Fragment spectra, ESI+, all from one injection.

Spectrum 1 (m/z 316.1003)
316.1001 (100)[precursor] 298.0894 (18)[C11H17NNaO7+ (H2O lost)] 244.0789 (12)[C8H15NNaO6+ (C3H4O2 lost)] 230.1394 (1) 226.0685 (20)[C8H13NNaO5+ (C3H6O3 lost)]
208.0582 (16)[C8H11NNaO4+] 148.0373 (2)[C6H7NNaO2+] 126.0558 (1)[C6H8NO2+] 113.0209 (6)[C3H6NaO3+] 83.0103 (3)[C2H4NaO2+]
ID: N-Acetylmuramic Acid, C11H19NO8, [M+Na]+, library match (level 2). SMILES C(=O)(O)C(C)OC1C(O)C(CO)OC(O)C1NC(C)=O. Eluted at 284 s.

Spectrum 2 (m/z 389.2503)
389.2502 (100)[precursor] 372.2225 (2) 345.2243 (9)[C14H29N6O4+ (C2H4O lost)] 310.1872 (2)[C14H24N5O3+ (C2H9NO2 lost)] 271.1760 (2)[C12H23N4O3+]
215.1388 (6)[C10H19N2O3+] 187.1440 (13)[C9H19N2O2+] 175.1189 (25)[C6H15N4O2+] 158.0923 (3)[C6H12N3O2+] 143.1179 (2)[C7H15N2O+]
ID: Likely formula C16H32N6O5 ([M+H]+, ion C16H33N6O5+). Eluted at 285 s.

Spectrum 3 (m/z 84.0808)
84.0809 (71)[precursor] 69.9413 (15) 67.0542 (16)[C5H7+ (NH3 lost)] 57.0701 (19)[C4H9+ (HCN lost)] 56.0498 (100)[C3H6N+ (C2H4 lost)]
ID: The ion is C5H10N+. Eluted at 288 s.
Chance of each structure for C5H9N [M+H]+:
- Pentanenitrile, CCCCC#N: 0.23
- 2-methyl-1-pyrroline, CC1=NCCC1: 0.04
- 2-Methylbutyronitrile, CCC(C)C#N: 0.03
- none of these: 0.70

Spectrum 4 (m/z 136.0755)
136.0757 (100)[precursor] 119.0491 (61)[C8H7O+ (NH3 lost)] 118.0650 (5)[C8H8N+ (H2O lost)] 91.0542 (98)[C7H7+ (CH3NO lost)] 55.9347 (5)
ID: The ion is C8H10NO+. May be an in-source fragment. Eluted at 288 s.

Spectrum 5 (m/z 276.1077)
276.1073 (7)[precursor] 186.0759 (21)[C8H12NO4+ (C3H6O3 lost)] 173.1286 (13) 168.0655 (31)[C8H10NO3+] 144.0655 (24)[C6H10NO3+]
138.0550 (100)[C7H8NO2+] 126.0550 (36)[C6H8NO2+] 98.0601 (5)[C5H8NO+] 84.0444 (6)[C4H6NO+]
ID: The ion is C11H18NO7+. Likely class: Organooxygen compounds. Eluted at 288 s.

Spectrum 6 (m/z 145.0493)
145.0497 (38)[precursor] 127.0389 (31)[C6H7O3+ (H2O lost)] 121.9664 (9) 116.9662 (21) 99.0440 (100)[C5H7O2+ (CH2O2 lost)]
85.0284 (15)[C4H5O2+ (C2H4O2 lost)] 83.0127 (16)[C4H3O2+ (C2H6O2 lost)] 81.0334 (10)[C5H5O+ (CH2O2 + H2O lost)] 71.0492 (31)[C4H7O+ (C2H2O3 lost)] 57.0338 (9)[C3H5O+ (C3H4O3 lost)]
ID: The ion is C6H9O4+. Eluted at 290 s.

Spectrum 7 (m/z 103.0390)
103.0390 (100)[precursor] 95.0491 (20) 85.0284 (86)[C4H5O2+ (H2O lost)] 84.9597 (38) 72.9373 (5)
61.0287 (7)[C2H5O2+ (C2H2O lost)] 57.0702 (5) 57.0338 (40)[C3H5O+ (CH2O2 lost)] 56.9651 (10) 53.0390 (9)
ID: Likely formula C4H6O3 ([M+H]+, ion C4H7O3+). Eluted at 290 s.
Chance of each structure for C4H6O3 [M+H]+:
- Acetoacetic acid, CC(=O)CC(=O)O: 0.09
- O=C1CC(O)CO1: 0.06
- 3,4-dihydroxybut-3-en-2-one, CC(=O)C(O)=CO: 0.05
- none of these: 0.80

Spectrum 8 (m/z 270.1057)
270.1057 (100)[precursor] 253.0792 (38)[C9H14N2NaO5+ (NH3 lost)] 227.1004 (5)[C8H16N2NaO4+ (HNCO lost)] 198.0852 (6)[C6H13N3NaO3+ (C3H4O2 lost)] 184.1874 (1)
173.0911 (2)[C7H13N2O3+ (C2H4NNaO2 lost)] 152.0795 (38)[C5H11N3NaO+] 137.0683 (2)[C5H10N2NaO+] 113.0206 (1) 109.0736 (2)[C4H10N2Na+]
ID: Likely formula C9H17N3O5 ([M+Na]+, ion C9H17N3NaO5+). Eluted at 290 s.
Chance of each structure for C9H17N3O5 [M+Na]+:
- CC(O)C(=O)NC(CCCNC(N)=O)C(=O)O (in silico): 0.13
- none of these: 0.87

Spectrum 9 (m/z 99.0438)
99.0441 (100)[precursor] 97.0075 (10) 81.0699 (20) 81.0335 (14)[C5H5O+ (H2O lost)] 71.0604 (9)
71.0492 (33)[C4H7O+ (CO lost)] 69.0336 (41)[C4H5O+ (CH2O lost)] 57.9351 (10) 57.0337 (6)[C3H5O+ (C2H2O lost)] 53.0389 (27)[C4H5+ (CH2O2 lost)]
ID: The ion is C5H7O2+. Eluted at 292 s.

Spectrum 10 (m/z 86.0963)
86.0964 (100)[precursor] 69.0700 (14)[C5H9+ (NH3 lost)] 58.0654 (2)[C3H8N+ (C2H4 lost)] 57.0578 (2) 53.0026 (6)
ID: The ion is C5H12N+. May be an in-source fragment. Eluted at 293 s.

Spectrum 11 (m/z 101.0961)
101.0962 (20)[precursor] 91.0391 (4) 83.0855 (100)[C6H11+ (H2O lost)] 73.0648 (75)[C4H9O+ (C2H4 lost)] 73.0284 (43)
69.0337 (8) 59.0494 (26)[C3H7O+ (C3H6 lost)] 57.0702 (7)[C4H9+ (C2H4O lost)] 55.0546 (80)[C4H7+ (C2H6O lost)] 55.0182 (23)
ID: Likely formula C6H12O ([M+H]+, ion C6H13O+). Eluted at 295 s.

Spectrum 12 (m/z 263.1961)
132.1016 (100)[C6H14NO2+] 120.0275 (18) 92.0795 (15) 86.0964 (54)[C5H12N+]
ID: The ion is C12H27N2O4+. Eluted at 295 s.

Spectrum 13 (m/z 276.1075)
276.1089 (7)[precursor] 186.0761 (23)[C8H12NO4+ (C3H6O3 lost)] 173.1284 (14) 168.0655 (30)[C8H10NO3+] 144.0655 (25)[C6H10NO3+]
138.0549 (100)[C7H8NO2+] 126.0549 (33)[C6H8NO2+] 98.0602 (4)[C5H8NO+] 86.0964 (9)[C5H12N+] 84.0444 (5)[C4H6NO+]
ID: The ion is C11H18NO7+. Likely class: Organooxygen compounds. Eluted at 296 s.

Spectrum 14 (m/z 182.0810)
182.0807 (16)[precursor] 165.0545 (63)[C9H9O3+ (NH3 lost)] 156.9976 (3) 147.0441 (15)[C9H7O2+ (H2O + NH3 lost)] 139.9820 (25)
136.0757 (100)[C8H10NO+ (CH2O2 lost)] 123.0440 (24)[C7H7O2+ (C2H5NO lost)] 119.0490 (11)[C8H7O+ (CH5NO2 lost)] 116.9661 (12) 56.0498 (4)
ID: C9H11NO3, seen as [M+H]+. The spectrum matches Tyrosine, NC(Cc1ccc(O)cc1)C(=O)O (MSI level 2). Eluted at 296 s.

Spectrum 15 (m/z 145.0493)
145.0496 (36)[precursor] 127.0389 (31)[C6H7O3+ (H2O lost)] 121.9659 (10) 116.9661 (19) 101.0234 (9)[C4H5O3+ (C2H4O lost)]
99.0440 (100)[C5H7O2+ (CH2O2 lost)] 85.0284 (13)[C4H5O2+ (C2H4O2 lost)] 83.0127 (15)[C4H3O2+ (C2H6O2 lost)] 81.0335 (9)[C5H5O+ (CH2O2 + H2O lost)] 71.0492 (24)[C4H7O+ (C2H2O3 lost)]
ID: The ion is C6H9O4+. Eluted at 296 s.

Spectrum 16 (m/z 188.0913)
188.0916 (55)[precursor] 116.0706 (20)[C5H10NO2+ (C3H4O2 lost)] 70.0652 (100)[C4H8N+]
ID: Likely formula C8H13NO4 ([M+H]+, ion C8H14NO4+). Eluted at 297 s.
Chance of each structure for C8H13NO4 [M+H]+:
- 2-[(2S)-pyrrolidine-2-carbonyl]oxypropanoic acid, CC(OC(=O)C1CCCN1)C(=O)O: 0.10
- none of these: 0.90

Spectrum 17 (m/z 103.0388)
103.0390 (100)[precursor] 95.0491 (28) 85.0283 (86)[C4H5O2+ (H2O lost)] 84.9596 (43) 77.0385 (4)
72.9371 (5) 61.0286 (5)[C2H5O2+ (C2H2O lost)] 57.0338 (39)[C3H5O+ (CH2O2 lost)] 56.9650 (10) 53.0390 (14)
ID: Likely formula C4H6O3 ([M+H]+, ion C4H7O3+). Eluted at 297 s.
Chance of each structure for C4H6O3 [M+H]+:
- Acetoacetic acid, CC(=O)CC(=O)O: 0.09
- O=C1CC(O)CO1: 0.06
- 3,4-dihydroxybut-3-en-2-one, CC(=O)C(O)=CO: 0.05
- none of these: 0.80

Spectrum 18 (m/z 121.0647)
121.0647 (100)[precursor] 105.0449 (2) 103.0542 (27)[C8H7+ (H2O lost)] 95.0491 (7)[C6H7O+ (C2H2 lost)] 93.0699 (31)[C7H9+ (CO lost)]
91.0542 (18)[C7H7+ (CH2O lost)] 53.0389 (4)[C4H5+ (C4H4O lost)]
ID: The ion is C8H9O+. Eluted at 297 s.

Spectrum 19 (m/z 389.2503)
389.2502 (100)[precursor] 372.2236 (2)[C16H30N5O5+ (NH3 lost)] 345.2239 (6)[C14H29N6O4+ (C2H4O lost)] 310.1866 (2)[C14H24N5O3+ (C2H9NO2 lost)] 271.1762 (2)[C12H23N4O3+]
215.1390 (5)[C10H19N2O3+] 187.1440 (15)[C9H19N2O2+] 175.1189 (26)[C6H15N4O2+] 158.0924 (3)[C6H12N3O2+] 70.0651 (1)[C4H8N+]
ID: Likely formula C16H32N6O5 ([M+H]+, ion C16H33N6O5+). Eluted at 299 s.

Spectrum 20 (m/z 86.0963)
86.0964 (100)[precursor] 69.0700 (16)[C5H9+ (NH3 lost)] 69.0336 (2) 65.0900 (2) 57.0577 (3)
53.0025 (6)
ID: The ion is C5H12N+. May be an in-source fragment. Eluted at 300 s.

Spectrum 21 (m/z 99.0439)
99.0440 (100)[precursor] 97.0076 (13) 81.0698 (23) 81.0335 (14)[C5H5O+ (H2O lost)] 71.0603 (8)
71.0492 (39)[C4H7O+ (CO lost)] 69.0336 (45)[C4H5O+ (CH2O lost)] 57.9351 (11) 57.0338 (9)[C3H5O+ (C2H2O lost)] 53.0390 (24)[C4H5+ (CH2O2 lost)]
ID: The ion is C5H7O2+. Eluted at 300 s.

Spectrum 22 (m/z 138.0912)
138.0912 (3)[precursor] 121.0647 (100)[C8H9O+ (NH3 lost)] 96.0445 (6)[C5H6NO+ (C3H6 lost)] 93.0699 (4) 91.1132 (23)
ID: The ion is C8H12NO+. Eluted at 301 s.

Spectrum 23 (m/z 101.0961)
101.0962 (20)[precursor] 83.0855 (100)[C6H11+ (H2O lost)] 73.0648 (67)[C4H9O+ (C2H4 lost)] 73.0285 (32) 69.0336 (9)
59.9305 (6) 59.0494 (28)[C3H7O+ (C3H6 lost)] 57.0702 (6)[C4H9+ (C2H4O lost)] 55.0546 (69)[C4H7+ (C2H6O lost)] 55.0182 (22)
ID: Likely formula C6H12O ([M+H]+, ion C6H13O+). Eluted at 303 s.

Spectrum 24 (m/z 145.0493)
145.0495 (40)[precursor] 127.0390 (37)[C6H7O3+ (H2O lost)] 121.9661 (10) 116.9662 (18) 101.0234 (8)[C4H5O3+ (C2H4O lost)]
99.0440 (100)[C5H7O2+ (CH2O2 lost)] 85.0284 (12)[C4H5O2+ (C2H4O2 lost)] 83.0127 (15)[C4H3O2+ (C2H6O2 lost)] 81.0335 (9)[C5H5O+ (CH2O2 + H2O lost)] 71.0492 (30)[C4H7O+ (C2H2O3 lost)]
ID: The ion is C6H9O4+. Eluted at 303 s.

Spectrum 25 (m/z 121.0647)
121.0647 (100)[precursor] 105.0446 (2) 103.0542 (26)[C8H7+ (H2O lost)] 95.0491 (7)[C6H7O+ (C2H2 lost)] 93.0699 (32)[C7H9+ (CO lost)]
91.0542 (18)[C7H7+ (CH2O lost)] 53.0389 (5)[C4H5+ (C4H4O lost)]
ID: The ion is C8H9O+. Eluted at 304 s.

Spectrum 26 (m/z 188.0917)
188.0917 (63)[precursor] 142.1223 (3) 116.0705 (20)[C5H10NO2+ (C3H4O2 lost)] 70.0652 (100)[C4H8N+]
ID: Likely formula C8H13NO4 ([M+H]+, ion C8H14NO4+). Eluted at 304 s.
Chance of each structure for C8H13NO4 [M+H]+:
- 2-[(2S)-pyrrolidine-2-carbonyl]oxypropanoic acid, CC(OC(=O)C1CCCN1)C(=O)O: 0.10
- none of these: 0.90

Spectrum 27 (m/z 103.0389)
103.0390 (100)[precursor] 95.0491 (21) 90.9476 (5) 85.0284 (84)[C4H5O2+ (H2O lost)] 84.9597 (40)
72.9371 (4) 61.0286 (7)[C2H5O2+ (C2H2O lost)] 57.0338 (39)[C3H5O+ (CH2O2 lost)] 56.9651 (11) 53.0390 (14)
ID: Likely formula C4H6O3 ([M+H]+, ion C4H7O3+). Eluted at 305 s.
Chance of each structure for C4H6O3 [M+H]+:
- Acetoacetic acid, CC(=O)CC(=O)O: 0.09
- O=C1CC(O)CO1: 0.06
- 3,4-dihydroxybut-3-en-2-one, CC(=O)C(O)=CO: 0.05
- none of these: 0.80

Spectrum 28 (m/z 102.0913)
102.0913 (100)[precursor] 97.0076 (13) 87.0679 (30) 85.0285 (9) 84.0889 (6)
84.0443 (5) 74.0601 (4)[C3H8NO+ (C2H4 lost)] 60.0446 (34)[C2H6NO+ (C3H6 lost)] 57.0702 (13)[C4H9+ (CH3NO lost)] 56.0498 (15)[C3H6N+ (C2H6O lost)]
ID: The ion is C5H12NO+. Eluted at 305 s.

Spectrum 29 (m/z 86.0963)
86.0964 (100)[precursor] 69.0699 (18)[C5H9+ (NH3 lost)] 58.0653 (3)[C3H8N+ (C2H4 lost)] 57.0577 (3) 53.0025 (4)
ID: The ion is C5H12N+. May be an in-source fragment. Eluted at 307 s.

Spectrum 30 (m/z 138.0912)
138.0909 (4)[precursor] 121.0648 (100)[C8H9O+ (NH3 lost)] 96.0888 (4) 96.0444 (7)[C5H6NO+ (C3H6 lost)] 93.0699 (4)
91.1132 (22) 82.0734 (3)
ID: The ion is C8H12NO+. Eluted at 308 s.

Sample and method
Sample origin: Homo sapiens
Preparation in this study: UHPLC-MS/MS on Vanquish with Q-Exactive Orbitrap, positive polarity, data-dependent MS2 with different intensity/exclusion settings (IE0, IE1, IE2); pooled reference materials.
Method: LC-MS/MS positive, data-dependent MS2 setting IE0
Material: vaginal fluid
Dataset: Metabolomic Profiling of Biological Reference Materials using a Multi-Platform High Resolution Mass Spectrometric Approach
Keywords: Metabolomics, Biofluid
MassIVE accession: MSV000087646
